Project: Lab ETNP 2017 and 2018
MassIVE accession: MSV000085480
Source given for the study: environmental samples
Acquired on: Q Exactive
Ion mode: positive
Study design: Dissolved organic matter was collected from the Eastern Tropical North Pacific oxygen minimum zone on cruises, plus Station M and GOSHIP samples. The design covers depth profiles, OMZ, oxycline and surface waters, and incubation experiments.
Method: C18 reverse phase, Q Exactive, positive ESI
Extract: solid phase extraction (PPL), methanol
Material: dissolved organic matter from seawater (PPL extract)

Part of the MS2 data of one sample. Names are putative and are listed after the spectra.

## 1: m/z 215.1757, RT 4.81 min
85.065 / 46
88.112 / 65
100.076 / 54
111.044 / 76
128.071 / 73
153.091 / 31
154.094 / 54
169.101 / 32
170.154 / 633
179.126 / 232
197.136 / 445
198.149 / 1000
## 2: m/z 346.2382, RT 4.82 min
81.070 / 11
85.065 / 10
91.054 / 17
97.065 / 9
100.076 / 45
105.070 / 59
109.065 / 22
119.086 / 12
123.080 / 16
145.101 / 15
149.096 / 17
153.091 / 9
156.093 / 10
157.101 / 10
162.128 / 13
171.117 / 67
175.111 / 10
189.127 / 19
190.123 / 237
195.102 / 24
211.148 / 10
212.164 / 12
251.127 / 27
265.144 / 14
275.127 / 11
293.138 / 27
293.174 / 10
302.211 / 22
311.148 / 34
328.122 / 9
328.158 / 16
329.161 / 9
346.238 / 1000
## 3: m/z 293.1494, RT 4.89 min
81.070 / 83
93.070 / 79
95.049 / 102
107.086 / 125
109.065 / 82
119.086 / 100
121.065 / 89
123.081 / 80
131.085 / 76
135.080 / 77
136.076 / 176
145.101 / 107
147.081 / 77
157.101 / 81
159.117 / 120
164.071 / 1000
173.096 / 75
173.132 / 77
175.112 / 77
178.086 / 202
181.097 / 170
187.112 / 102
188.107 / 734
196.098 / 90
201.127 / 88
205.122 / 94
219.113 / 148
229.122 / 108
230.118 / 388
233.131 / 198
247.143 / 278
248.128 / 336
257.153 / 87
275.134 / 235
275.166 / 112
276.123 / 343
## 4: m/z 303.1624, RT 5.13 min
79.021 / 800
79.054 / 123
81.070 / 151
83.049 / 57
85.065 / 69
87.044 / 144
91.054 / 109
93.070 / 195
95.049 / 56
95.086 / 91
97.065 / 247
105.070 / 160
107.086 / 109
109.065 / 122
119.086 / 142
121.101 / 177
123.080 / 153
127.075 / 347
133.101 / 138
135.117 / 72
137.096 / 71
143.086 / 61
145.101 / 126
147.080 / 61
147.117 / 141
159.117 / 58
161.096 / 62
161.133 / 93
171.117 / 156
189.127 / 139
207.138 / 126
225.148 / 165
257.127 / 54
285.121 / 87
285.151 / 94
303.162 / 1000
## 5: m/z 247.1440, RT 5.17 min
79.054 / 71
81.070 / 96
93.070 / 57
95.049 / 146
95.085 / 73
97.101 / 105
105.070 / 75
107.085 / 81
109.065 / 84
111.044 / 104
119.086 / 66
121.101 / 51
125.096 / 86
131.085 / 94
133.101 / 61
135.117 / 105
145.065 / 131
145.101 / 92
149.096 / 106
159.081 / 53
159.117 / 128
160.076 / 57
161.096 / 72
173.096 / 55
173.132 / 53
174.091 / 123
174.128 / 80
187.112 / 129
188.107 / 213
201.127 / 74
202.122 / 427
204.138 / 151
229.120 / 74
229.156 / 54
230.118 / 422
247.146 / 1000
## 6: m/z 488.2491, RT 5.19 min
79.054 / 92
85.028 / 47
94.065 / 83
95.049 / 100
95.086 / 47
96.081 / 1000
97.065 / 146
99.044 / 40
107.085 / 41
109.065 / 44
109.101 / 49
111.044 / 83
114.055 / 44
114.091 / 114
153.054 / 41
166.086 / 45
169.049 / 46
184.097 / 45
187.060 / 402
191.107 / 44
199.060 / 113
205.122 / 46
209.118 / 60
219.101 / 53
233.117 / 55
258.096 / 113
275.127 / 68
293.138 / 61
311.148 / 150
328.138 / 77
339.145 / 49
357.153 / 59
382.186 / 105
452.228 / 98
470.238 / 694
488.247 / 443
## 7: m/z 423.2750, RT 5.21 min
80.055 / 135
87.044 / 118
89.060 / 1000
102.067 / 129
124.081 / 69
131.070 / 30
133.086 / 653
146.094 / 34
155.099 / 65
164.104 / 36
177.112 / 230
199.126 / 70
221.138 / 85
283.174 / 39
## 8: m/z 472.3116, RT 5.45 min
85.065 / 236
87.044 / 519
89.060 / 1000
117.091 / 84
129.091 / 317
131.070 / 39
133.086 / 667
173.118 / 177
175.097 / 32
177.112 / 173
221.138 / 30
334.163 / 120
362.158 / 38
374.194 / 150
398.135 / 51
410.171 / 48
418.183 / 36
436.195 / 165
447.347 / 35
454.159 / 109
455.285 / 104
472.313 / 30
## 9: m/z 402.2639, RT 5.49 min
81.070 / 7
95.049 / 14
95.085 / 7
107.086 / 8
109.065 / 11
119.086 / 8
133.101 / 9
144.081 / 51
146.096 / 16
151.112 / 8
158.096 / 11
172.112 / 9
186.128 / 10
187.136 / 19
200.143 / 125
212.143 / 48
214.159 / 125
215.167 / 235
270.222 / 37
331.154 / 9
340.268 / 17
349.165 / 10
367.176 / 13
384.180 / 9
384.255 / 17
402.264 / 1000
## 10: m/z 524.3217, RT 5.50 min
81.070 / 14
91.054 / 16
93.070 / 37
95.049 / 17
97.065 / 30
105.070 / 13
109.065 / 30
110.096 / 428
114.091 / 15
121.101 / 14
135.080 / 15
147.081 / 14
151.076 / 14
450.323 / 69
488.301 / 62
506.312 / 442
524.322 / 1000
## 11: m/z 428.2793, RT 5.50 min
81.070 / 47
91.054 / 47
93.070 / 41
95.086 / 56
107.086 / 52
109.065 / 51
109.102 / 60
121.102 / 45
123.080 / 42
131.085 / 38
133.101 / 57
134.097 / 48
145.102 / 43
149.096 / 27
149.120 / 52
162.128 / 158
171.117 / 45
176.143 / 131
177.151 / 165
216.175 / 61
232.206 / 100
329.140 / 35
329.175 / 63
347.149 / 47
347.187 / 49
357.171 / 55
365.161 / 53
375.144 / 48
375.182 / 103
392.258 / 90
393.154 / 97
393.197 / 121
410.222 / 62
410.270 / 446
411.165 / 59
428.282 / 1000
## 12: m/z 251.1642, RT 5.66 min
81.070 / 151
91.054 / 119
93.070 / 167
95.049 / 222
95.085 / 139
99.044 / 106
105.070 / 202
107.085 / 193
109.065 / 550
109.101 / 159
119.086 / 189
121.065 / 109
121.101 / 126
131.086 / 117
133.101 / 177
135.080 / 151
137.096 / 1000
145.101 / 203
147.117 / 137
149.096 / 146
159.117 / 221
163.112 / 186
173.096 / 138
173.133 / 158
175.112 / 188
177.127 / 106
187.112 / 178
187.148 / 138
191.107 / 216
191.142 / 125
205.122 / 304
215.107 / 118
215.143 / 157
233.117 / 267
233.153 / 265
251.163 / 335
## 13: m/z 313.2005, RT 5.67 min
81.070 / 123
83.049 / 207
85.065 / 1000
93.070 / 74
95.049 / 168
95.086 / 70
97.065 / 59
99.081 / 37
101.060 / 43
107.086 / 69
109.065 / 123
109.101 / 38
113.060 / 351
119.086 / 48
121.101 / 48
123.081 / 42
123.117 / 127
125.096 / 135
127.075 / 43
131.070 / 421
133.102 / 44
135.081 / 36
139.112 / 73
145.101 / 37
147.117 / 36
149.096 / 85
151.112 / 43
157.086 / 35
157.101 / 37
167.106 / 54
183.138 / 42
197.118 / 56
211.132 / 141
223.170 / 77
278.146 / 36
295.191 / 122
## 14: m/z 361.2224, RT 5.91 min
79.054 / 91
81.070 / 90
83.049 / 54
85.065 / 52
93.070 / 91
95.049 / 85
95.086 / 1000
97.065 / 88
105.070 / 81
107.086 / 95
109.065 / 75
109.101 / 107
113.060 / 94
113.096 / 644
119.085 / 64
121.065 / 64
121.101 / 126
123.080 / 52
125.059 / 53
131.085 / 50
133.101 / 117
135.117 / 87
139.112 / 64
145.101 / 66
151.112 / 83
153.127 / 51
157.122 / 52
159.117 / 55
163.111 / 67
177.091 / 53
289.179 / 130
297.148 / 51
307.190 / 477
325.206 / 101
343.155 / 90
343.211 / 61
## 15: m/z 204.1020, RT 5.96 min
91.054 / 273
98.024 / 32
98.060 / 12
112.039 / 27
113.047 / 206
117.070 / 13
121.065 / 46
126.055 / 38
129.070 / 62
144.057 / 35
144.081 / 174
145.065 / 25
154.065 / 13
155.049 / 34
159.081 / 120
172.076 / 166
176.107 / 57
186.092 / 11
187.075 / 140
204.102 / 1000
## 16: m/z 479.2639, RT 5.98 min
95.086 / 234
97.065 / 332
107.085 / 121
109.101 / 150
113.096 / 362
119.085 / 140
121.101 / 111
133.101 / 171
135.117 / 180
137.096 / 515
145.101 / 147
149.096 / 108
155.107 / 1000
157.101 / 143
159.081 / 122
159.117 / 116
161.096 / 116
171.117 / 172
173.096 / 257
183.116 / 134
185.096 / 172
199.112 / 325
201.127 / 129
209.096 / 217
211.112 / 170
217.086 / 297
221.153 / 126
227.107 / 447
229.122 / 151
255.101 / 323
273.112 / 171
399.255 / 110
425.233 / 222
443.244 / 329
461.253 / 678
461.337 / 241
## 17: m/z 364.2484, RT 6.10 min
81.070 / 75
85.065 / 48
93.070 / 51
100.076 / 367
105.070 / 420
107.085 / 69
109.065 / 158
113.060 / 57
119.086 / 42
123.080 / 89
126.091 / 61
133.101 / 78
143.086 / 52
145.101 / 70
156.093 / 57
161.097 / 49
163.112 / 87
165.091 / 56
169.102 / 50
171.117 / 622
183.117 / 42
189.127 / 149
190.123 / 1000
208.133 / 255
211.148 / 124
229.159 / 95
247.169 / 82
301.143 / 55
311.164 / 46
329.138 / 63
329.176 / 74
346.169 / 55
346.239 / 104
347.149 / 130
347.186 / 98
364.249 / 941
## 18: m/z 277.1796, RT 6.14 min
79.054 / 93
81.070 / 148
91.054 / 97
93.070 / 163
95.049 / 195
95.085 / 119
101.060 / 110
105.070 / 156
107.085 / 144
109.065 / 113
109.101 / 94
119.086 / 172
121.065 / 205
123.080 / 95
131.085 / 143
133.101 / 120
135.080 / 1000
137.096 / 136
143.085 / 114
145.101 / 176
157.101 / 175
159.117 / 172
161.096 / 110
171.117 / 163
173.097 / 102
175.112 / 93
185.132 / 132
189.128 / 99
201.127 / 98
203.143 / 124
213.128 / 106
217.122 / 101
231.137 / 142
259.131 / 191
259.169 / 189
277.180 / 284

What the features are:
1 (215.1757): C11H23N2O2+; most likely C11H22N2O2 as [M+H]+. No structure assigned.
Assigned peaks: 85.065 = C5H9O+ | 88.112 = C5H14N+ | 100.076 = C5H10NO+ | 111.044 = C6H7O2+ | 128.071 = C6H10NO2+ loss of C5H13N | 170.154 = C10H20NO+ loss of CH3NO | 198.149 = C11H20NO2+ loss of NH3
Ranked candidates for C11H22N2O2 [M+H]+: N'-pentylhexanediamide, CCCCCNC(=O)CCCCC(N)=O (21%) | N'-(3-methylbutyl)hexanediamide, CC(C)CCNC(=O)CCCCC(N)=O (3%) | something else (76%)
2 (346.2382): The ion is C21H32NO3+. Estimated probability 0.99.
Assigned peaks: 81.070 = C6H9+ | 85.065 = C5H9O+ | 91.054 = C7H7+ | 100.076 = C5H10NO+ | 105.070 = C8H9+ | 109.065 = C7H9O+ | 119.086 = C9H11+ | 123.080 = C8H11O+ | 149.096 = C10H13O+ | 153.091 = C9H13O2+ | 157.101 = C12H13+ | 162.128 = C11H16N+ | 171.117 = C13H15+ | 175.111 = C12H15O+ | 189.127 = C13H17O+ | 190.123 = C12H16NO+ | 195.102 = C11H15O3+ | 211.148 = C16H19+ | 212.164 = C12H22NO2+ | 302.211 = C19H28NO2+ loss of C2H4O | 346.238 = precursor
3 (293.1494): No annotation.
4 (303.1624): Level 4: C15H27O4S+.
Assigned peaks: 79.021 = C2H7OS+ | 79.054 = C6H7+ | 81.070 = C6H9+ | 83.049 = C5H7O+ | 85.065 = C5H9O+ | 87.044 = C4H7O2+ | 91.054 = C7H7+ | 93.070 = C7H9+ | 95.049 = C6H7O+ | 95.086 = C7H11+ | 97.065 = C6H9O+ | 105.070 = C8H9+ | 107.086 = C8H11+ | 109.065 = C7H9O+ | 119.086 = C9H11+ | 123.080 = C8H11O+ | 127.075 = C7H11O2+ | 135.117 = C10H15+ | 137.096 = C9H13O+ | 143.086 = C11H11+ | 147.080 = C10H11O+ | 147.117 = C11H15+ | 161.096 = C11H13O+ | 161.133 = C12H17+ | 171.117 = C13H15+ | 189.127 = C13H17O+ | 207.138 = C13H19O2+ loss of C2H8O2S | 225.148 = C13H21O3+ loss of C2H6OS | 285.151 = C15H25O3S+ loss of H2O | 303.162 = precursor
5 (247.1440): Unassigned.
6 (488.2491): The ion is C23H38NO10+.
Assigned peaks: 79.054 = C6H7+ | 85.028 = C4H5O2+ | 94.065 = C6H8N+ | 95.049 = C6H7O+ | 95.086 = C7H11+ | 96.081 = C6H10N+ | 97.065 = C6H9O+ | 99.044 = C5H7O2+ | 107.085 = C8H11+ | 109.065 = C7H9O+ | 109.101 = C8H13+ | 111.044 = C6H7O2+ | 114.055 = C5H8NO2+ | 114.091 = C6H12NO+ | 153.054 = C8H9O3+ | 166.086 = C9H12NO2+ | 169.049 = C8H9O4+ | 184.097 = C9H14NO3+ | 187.060 = C8H11O5+ | 191.107 = C12H15O2+ | 199.060 = C9H11O5+ | 205.122 = C13H17O2+ | 209.118 = C12H17O3+ | 219.101 = C13H15O3+ | 233.117 = C14H17O3+ | 258.096 = C11H16NO6+ | 293.138 = C16H21O5+ | 311.148 = C16H23O6+ | 328.138 = C15H22NO7+ | 339.145 = C17H23O7+ | 382.186 = C19H28NO7+ | 452.228 = C23H34NO8+ loss of 2 H2O | 470.238 = C23H36NO9+ loss of H2O | 488.247 = precursor
7 (423.2750): Best formula C24H38O6 as [M+H]+; not identified further.
Assigned peaks: 87.044 = C4H7O2+
8 (472.3116): C21H46NO10+; most likely C21H42O10 as [M+NH4]+. No structure assigned. Likely class: Organooxygen compounds.
Assigned peaks: 85.065 = C5H9O+ | 87.044 = C4H7O2+ | 89.060 = C4H9O2+ | 117.091 = C6H13O2+ | 129.091 = C7H13O2+ | 173.118 = C9H17O3+ | 177.112 = C8H17O4+ | 455.285 = C21H43O10+ loss of NH3 | 472.313 = precursor
Ranked candidates for C21H42O10 [M+NH4]+: C=CCOCCOCCOCCOCCOCCOCCOCCOCCOCCO (46%) | something else (54%)
9 (402.2639): C24H36NO4+; most likely C24H35NO4 as [M+H]+. No structure assigned.
Assigned peaks: 95.049 = C6H7O+ | 109.065 = C7H9O+ | 144.081 = C10H10N+ | 146.096 = C10H12N+ | 158.096 = C11H12N+ | 186.128 = C13H16N+ | 200.143 = C14H18N+ | 212.143 = C15H18N+ | 214.159 = C15H20N+ | 215.167 = C15H21N+• | 270.222 = C19H28N+ | 402.264 = precursor
10 (524.3217): The ion is C28H46NO8+.
Assigned peaks: 93.070 = C7H9+ | 97.065 = C6H9O+ | 109.065 = C7H9O+ | 110.096 = C7H12N+ | 450.323 = C26H44NO5+ loss of C2H2O3 | 488.301 = C28H42NO6+ loss of 2 H2O | 506.312 = C28H44NO7+ loss of H2O | 524.322 = precursor
11 (428.2793): The ion is C26H38NO4+.
Assigned peaks: 81.070 = C6H9+ | 91.054 = C7H7+ | 93.070 = C7H9+ | 95.086 = C7H11+ | 107.086 = C8H11+ | 109.065 = C7H9O+ | 109.102 = C8H13+ | 123.080 = C8H11O+ | 131.085 = C10H11+ | 134.097 = C9H12N+ | 149.096 = C10H13O+ | 149.120 = C10H15N+• | 162.128 = C11H16N+ | 171.117 = C13H15+ | 176.143 = C12H18N+ | 177.151 = C12H19N+• | 216.175 = C15H22N+ | 232.206 = C16H26N+ | 329.175 = C20H25O4+ loss of C6H13N | 392.258 = C26H34NO2+ loss of 2 H2O | 410.270 = C26H36NO3+ loss of H2O | 428.282 = precursor
12 (251.1642): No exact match. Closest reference: Rupestonic acid, C=C(C(=O)O)C1CCC(C)C2CC(=O)C(C)=C2C1 ([M+H]+ 249.1485), shifted by +2.0157 (+H2). Ion C15H23O3+, neutral C15H22O3. Treat the relationship as a lead only.
Assigned peaks: 81.070 = C6H9+ | 91.054 = C7H7+ | 93.070 = C7H9+ | 95.049 = C6H7O+ | 95.085 = C7H11+ | 105.070 = C8H9+ | 107.085 = C8H11+ | 109.065 = C7H9O+ | 109.101 = C8H13+ | 119.086 = C9H11+ | 121.065 = C8H9O+ | 131.086 = C10H11+ | 135.080 = C9H11O+ | 137.096 = C9H13O+ | 147.117 = C11H15+ | 149.096 = C10H13O+ | 163.112 = C11H15O+ loss of C4H8O2 | 173.096 = C12H13O+ loss of C3H10O2 | 173.133 = C13H17+ loss of C2H6O3 | 175.112 = C12H15O+ loss of C3H8O2 | 177.127 = C12H17O+ loss of C3H6O2 | 187.112 = C13H15O+ loss of C2H8O2 | 187.148 = C14H19+ loss of CH2O2 + H2O | 191.107 = C12H15O2+ loss of C3H8O | 191.142 = C13H19O+ loss of C2H4O2 | 215.143 = C15H19O+ loss of 2 H2O | 233.153 = C15H21O2+ loss of H2O | 251.163 = precursor
13 (313.2005): The ion is C17H29O5+.
Assigned peaks: 81.070 = C6H9+ | 83.049 = C5H7O+ | 85.065 = C5H9O+ | 93.070 = C7H9+ | 95.049 = C6H7O+ | 95.086 = C7H11+ | 97.065 = C6H9O+ | 101.060 = C5H9O2+ | 107.086 = C8H11+ | 109.065 = C7H9O+ | 113.060 = C6H9O2+ | 119.086 = C9H11+ | 123.081 = C8H11O+ | 123.117 = C9H15+ | 125.096 = C8H13O+ | 127.075 = C7H11O2+ | 131.070 = C6H11O3+ | 139.112 = C9H15O+ | 149.096 = C10H13O+ | 151.112 = C10H15O+ | 167.106 = C10H15O2+ | 183.138 = C11H19O2+ | 197.118 = C11H17O3+ | 211.132 = C12H19O3+ | 223.170 = C14H23O2+ loss of C3H6O3 | 295.191 = C17H27O4+ loss of H2O
14 (361.2224): C18H33O7+; most likely C18H32O7 as [M+H]+. No structure assigned.
Assigned peaks: 79.054 = C6H7+ | 81.070 = C6H9+ | 83.049 = C5H7O+ | 85.065 = C5H9O+ | 93.070 = C7H9+ | 95.049 = C6H7O+ | 95.086 = C7H11+ | 97.065 = C6H9O+ | 105.070 = C8H9+ | 107.086 = C8H11+ | 109.065 = C7H9O+ | 109.101 = C8H13+ | 113.060 = C6H9O2+ | 113.096 = C7H13O+ | 119.085 = C9H11+ | 121.065 = C8H9O+ | 123.080 = C8H11O+ | 125.059 = C7H9O2+ | 131.085 = C10H11+ | 135.117 = C10H15+ | 139.112 = C9H15O+ | 151.112 = C10H15O+ | 153.127 = C10H17O+ | 157.122 = C9H17O2+ | 163.111 = C11H15O+ | 177.091 = C11H13O2+ | 289.179 = C18H25O3+ loss of H8O4 | 307.190 = C18H27O4+ loss of 3 H2O | 343.211 = C18H31O6+ loss of H2O
15 (204.1020): The ion is C12H14NO2+. Estimated probability 1.00.
Assigned peaks: 91.054 = C7H7+ | 98.024 = C4H4NO2+ | 98.060 = C5H8NO+ | 112.039 = C5H6NO2+ loss of C7H8 | 117.070 = C9H9+ loss of C3H5NO2 | 121.065 = C8H9O+ loss of C4H5NO | 126.055 = C6H8NO2+ loss of C6H6 | 129.070 = C10H9+ loss of C2H5NO2 | 144.057 = C10H8O+• | 144.081 = C10H10N+ loss of C2H4O2 | 145.065 = C10H9O+ loss of C2H5NO | 154.065 = C11H8N+ loss of CH6O2 | 155.049 = C11H7O+ loss of CH7NO | 159.081 = C11H11O+ loss of CH3NO | 172.076 = C11H10NO+ loss of CH4O | 176.107 = C11H14NO+ loss of CO | 187.075 = C12H11O2+ loss of NH3 | 204.102 = precursor
16 (479.2639): The ion is C26H39O8+. Estimated probability 0.99.
Assigned peaks: 95.086 = C7H11+ | 97.065 = C6H9O+ | 107.085 = C8H11+ | 109.101 = C8H13+ | 113.096 = C7H13O+ | 119.085 = C9H11+ | 135.117 = C10H15+ | 137.096 = C9H13O+ | 149.096 = C10H13O+ | 155.107 = C9H15O2+ | 157.101 = C12H13+ | 159.081 = C11H11O+ | 161.096 = C11H13O+ | 171.117 = C13H15+ | 173.096 = C12H13O+ | 183.116 = C14H15+ | 185.096 = C13H13O+ | 199.112 = C14H15O+ | 201.127 = C14H17O+ | 209.096 = C15H13O+ | 211.112 = C15H15O+ | 217.086 = C13H13O3+ | 221.153 = C14H21O2+ | 227.107 = C15H15O2+ | 229.122 = C15H17O2+ | 255.101 = C16H15O3+ | 273.112 = C16H17O4+ | 399.255 = C25H35O4+ loss of CH4O4 | 425.233 = C26H33O5+ loss of 3 H2O | 443.244 = C26H35O6+ loss of 2 H2O | 461.253 = C26H37O7+ loss of H2O
17 (364.2484): The ion is C21H34NO4+.
Assigned peaks: 81.070 = C6H9+ | 85.065 = C5H9O+ | 93.070 = C7H9+ | 100.076 = C5H10NO+ | 105.070 = C8H9+ | 107.085 = C8H11+ | 109.065 = C7H9O+ | 113.060 = C6H9O2+ | 119.086 = C9H11+ | 123.080 = C8H11O+ | 126.091 = C7H12NO+ | 143.086 = C11H11+ | 161.097 = C11H13O+ | 163.112 = C11H15O+ | 165.091 = C10H13O2+ | 169.102 = C13H13+ | 171.117 = C13H15+ | 183.117 = C14H15+ | 189.127 = C13H17O+ | 190.123 = C12H16NO+ | 208.133 = C12H18NO2+ | 229.159 = C16H21O+ | 247.169 = C16H23O2+ | 346.239 = C21H32NO3+ loss of H2O | 364.249 = precursor
18 (277.1796): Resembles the [M+H]+ spectrum of Rupestonic acid (C=C(C(=O)O)C1CCC(C)C2CC(=O)C(C)=C2C1, m/z 249.1485); the precursor differs by +C2H4. Likely C17H24O3, observed as [M+H]+. The link is tentative.
Assigned peaks: 79.054 = C6H7+ | 81.070 = C6H9+ | 91.054 = C7H7+ | 93.070 = C7H9+ | 95.049 = C6H7O+ | 95.085 = C7H11+ | 105.070 = C8H9+ | 107.085 = C8H11+ | 109.065 = C7H9O+ | 109.101 = C8H13+ | 119.086 = C9H11+ | 121.065 = C8H9O+ | 123.080 = C8H11O+ | 131.085 = C10H11+ | 135.080 = C9H11O+ | 137.096 = C9H13O+ | 143.085 = C11H11+ | 157.101 = C12H13+ | 161.096 = C11H13O+ | 171.117 = C13H15+ | 173.097 = C12H13O+ | 175.112 = C12H15O+ | 185.132 = C14H17+ loss of C3H8O3 | 189.128 = C13H17O+ loss of C4H8O2 | 201.127 = C14H17O+ loss of C3H8O2 | 203.143 = C14H19O+ loss of C3H6O2 | 213.128 = C15H17O+ loss of C2H8O2 | 217.122 = C14H17O2+ loss of C3H8O | 231.137 = C15H19O2+ loss of C2H6O | 259.169 = C17H23O2+ loss of H2O | 277.180 = precursor
